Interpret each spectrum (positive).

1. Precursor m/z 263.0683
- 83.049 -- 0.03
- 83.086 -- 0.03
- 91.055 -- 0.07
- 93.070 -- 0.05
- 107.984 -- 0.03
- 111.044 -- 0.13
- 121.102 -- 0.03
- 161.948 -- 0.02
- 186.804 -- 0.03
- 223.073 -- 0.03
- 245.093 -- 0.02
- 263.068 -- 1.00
Ion formula C15H12NaO3+; adduct and structure open. Another ion of the same compound would help confirm this. RT = 1178 s.
Annotated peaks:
- 263.068: precursor
- 111.044: C6H7O2+ (C9H5NaO lost)
- 93.070: C7H9+ (C8H3NaO3 lost)
- 91.055: C7H7+ (C8H5NaO3 lost)
- 83.049: C5H7O+ (C10H5NaO2 lost)

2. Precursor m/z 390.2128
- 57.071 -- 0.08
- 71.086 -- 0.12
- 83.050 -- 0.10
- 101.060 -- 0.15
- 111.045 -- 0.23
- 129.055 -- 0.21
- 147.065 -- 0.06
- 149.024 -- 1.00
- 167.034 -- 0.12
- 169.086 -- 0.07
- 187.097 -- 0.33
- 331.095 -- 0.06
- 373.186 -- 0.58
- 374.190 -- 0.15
Likely formula C18H28O8 ([M+NH4]+, ion C18H32NO8+). RT = 1173 s.
Annotated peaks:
- 187.097: C9H15O4+
- 169.086: C9H13O3+
- 167.034: C8H7O4+
- 149.024: C8H5O3+
- 147.065: C6H11O4+
- 129.055: C6H9O3+
- 111.045: C6H7O2+
- 101.060: C5H9O2+
- 83.050: C5H7O+
- 71.086: C5H11+
- 57.071: C4H9+

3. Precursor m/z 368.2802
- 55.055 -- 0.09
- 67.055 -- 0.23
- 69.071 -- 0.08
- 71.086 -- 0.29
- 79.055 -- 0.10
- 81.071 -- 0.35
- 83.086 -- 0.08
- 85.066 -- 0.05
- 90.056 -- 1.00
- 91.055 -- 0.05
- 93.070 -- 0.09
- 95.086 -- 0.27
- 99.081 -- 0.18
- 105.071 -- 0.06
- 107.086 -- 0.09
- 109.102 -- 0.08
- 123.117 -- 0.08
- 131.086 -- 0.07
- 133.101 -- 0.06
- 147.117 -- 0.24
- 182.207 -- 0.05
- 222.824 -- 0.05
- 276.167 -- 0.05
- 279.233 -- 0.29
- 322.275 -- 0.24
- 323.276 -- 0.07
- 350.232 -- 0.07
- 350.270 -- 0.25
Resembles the [M+H]+ spectrum of FA 19:2 amide of alanine (m/z 366.3003); the precursor differs by +O -CH2. So [M+H]+ of C21H37NO4. The scaffold is a hypothesis. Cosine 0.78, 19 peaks. RT = 1193 s.
Annotated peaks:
- 147.117: C11H15+
- 133.101: C10H13+
- 123.117: C9H15+
- 109.102: C8H13+
- 107.086: C8H11+
- 105.071: C8H9+
- 99.081: C6H11O+
- 95.086: C7H11+
- 93.070: C7H9+
- 91.055: C7H7+
- 90.056: C3H8NO2+
- 85.066: C5H9O+
- 83.086: C6H11+
- 81.071: C6H9+
- 79.055: C6H7+
- 71.086: C5H11+
- 69.071: C5H9+
- 67.055: C5H7+
- 55.055: C4H7+

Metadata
Source: Cyrtopodium glutiniferum
Acquired on: Q Exactive Plus
Preparation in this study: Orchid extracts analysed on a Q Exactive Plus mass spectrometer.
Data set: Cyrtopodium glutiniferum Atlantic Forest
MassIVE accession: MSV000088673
